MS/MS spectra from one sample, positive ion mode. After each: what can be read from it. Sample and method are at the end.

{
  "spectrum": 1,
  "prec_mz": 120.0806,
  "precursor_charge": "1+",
  "peakList": [[42.033, 1], [56.049, 24, "C3H6N+ (loss of C5H4)"], [57.033, 2], [74.060, 25], [77.038, 2, "C6H5+ (loss of C2H5N)"], [91.054, 5, "C7H7+ (loss of CH3N)"], [93.070, 9, "C7H9+ (loss of HCN)"], [102.055, 5], [103.054, 46, "C8H7+ (loss of NH3)"], [120.081, 100, "C8H10N+ (precursor)"]]
}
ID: Composition C8H10N+; not identified further. May be an in-source fragment. Retention time: 1148 s. CE 50.

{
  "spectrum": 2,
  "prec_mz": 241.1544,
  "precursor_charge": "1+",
  "peakList": [[55.054, 21, "C4H7+"], [70.065, 45, "C4H8N+"], [72.081, 100, "C4H10N+"], [82.065, 47, "C5H8N+"], [86.096, 87, "C5H12N+"], [103.048, 21], [119.051, 19], [164.902, 16], [200.004, 20], [241.155, 34, "C12H21N2O3+ (precursor)"]]
}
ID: Composition C12H21N2O3+; not identified further. Retention time: 1148 s. CE 50.

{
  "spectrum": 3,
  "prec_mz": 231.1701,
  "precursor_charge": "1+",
  "peakList": [[56.050, 17, "C3H6N+"], [74.060, 100, "C3H8NO+"], [78.990, 15], [86.096, 41, "C5H12N+"], [93.868, 13]]
}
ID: Composition C11H23N2O3+; not identified further. Retention time: 1148 s. CE 50.

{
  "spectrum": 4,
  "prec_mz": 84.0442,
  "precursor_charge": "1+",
  "peakList": [[42.034, 8, "C2H4N+ (loss of C2H2O)"], [56.049, 87, "C3H6N+ (loss of CO)"], [84.044, 100, "C4H6NO+ (precursor)"]]
}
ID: Composition C4H6NO+; not identified further. May be an in-source fragment. Retention time: 1148 s. CE 50.

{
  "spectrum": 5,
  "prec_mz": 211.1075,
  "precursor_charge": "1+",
  "peakList": [[70.065, 93, "C4H8N+"], [72.081, 8, "C4H10N+"], [84.044, 7, "C4H6NO+"], [85.039, 7, "C3H5N2O+"], [86.096, 20, "C5H12N+"], [98.060, 100, "C5H8NO+"], [111.055, 24, "C5H7N2O+"], [114.092, 7, "C6H12NO+ (loss of C4H3NO2)"]]
}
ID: Composition C10H15N2O3+; not identified further. Retention time: 1148 s. CE 50.
Possible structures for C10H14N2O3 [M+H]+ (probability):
  Cyclic-Pro-hyp, O=C1C2CC(O)CN2C(=O)C2CCCN12, p=0.10
  other, p=0.90

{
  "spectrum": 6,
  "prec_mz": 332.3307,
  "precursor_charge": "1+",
  "peakList": [[57.070, 1], [58.065, 40, "C3H8N+"], [91.054, 100, "C7H7+"], [240.268, 26, "C16H34N+ (loss of C7H8)"], [332.331, 47, "C23H42N+ (precursor)"]]
}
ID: [M]+ of C23H42N: Benzyl-dimethyl-tetradecylammonium, CCCCCCCCCCCCCC[N+](C)(C)Cc1ccccc1, or an isomer much like it. Retention time: 1149 s. CE 50.
Possible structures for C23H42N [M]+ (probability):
  Benzyl-dimethyl-tetradecylammonium, CCCCCCCCCCCCCC[N+](C)(C)Cc1ccccc1, p=0.97
  other, p=0.03

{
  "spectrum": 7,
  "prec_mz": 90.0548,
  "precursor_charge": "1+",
  "peakList": [[44.049, 100, "C2H6N+ (loss of CH2O2)"], [72.081, 1], [86.105, 1], [90.055, 6, "C3H8NO2+ (precursor)"]]
}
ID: Composition C3H8NO2+; not identified further. Retention time: 1149 s. CE 50.
Possible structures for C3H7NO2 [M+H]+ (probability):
  Alanine, CC(N)C(=O)O, p=0.05
  Sarcosine, CNCC(=O)O, p=0.05
  beta-Alanine, NCCC(=O)O, p=0.03
  other, p=0.87

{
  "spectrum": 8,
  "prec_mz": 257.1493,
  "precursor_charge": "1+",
  "peakList": [[70.065, 41, "C4H8N+"], [98.060, 94, "C5H8NO+"], [98.096, 100, "C6H12N+"], [112.112, 7, "C7H14N+"], [126.055, 14, "C6H8NO2+"]]
}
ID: Composition C12H21N2O4+; not identified further. Class: Carboxylic acids and derivatives. Retention time: 1149 s. CE 50.
Possible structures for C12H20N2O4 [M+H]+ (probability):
  CCC(C)C(NC(=O)C1CCCN1C=O)C(=O)O (in silico), p=0.06
  CC(C)CC(NC(=O)C1CCCN1C=O)C(=O)O (in silico), p=0.04
  other, p=0.90

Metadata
Species: Escherichia coli
Acquired on: Thermo Orbitrap Exploris 240
Run details: treatment: untreated growth control; strain: clinical isolate; time: 2 h; material: culture supernatant; timepoint: 2h; sample source: E coli bacteria medium supernatant
Title: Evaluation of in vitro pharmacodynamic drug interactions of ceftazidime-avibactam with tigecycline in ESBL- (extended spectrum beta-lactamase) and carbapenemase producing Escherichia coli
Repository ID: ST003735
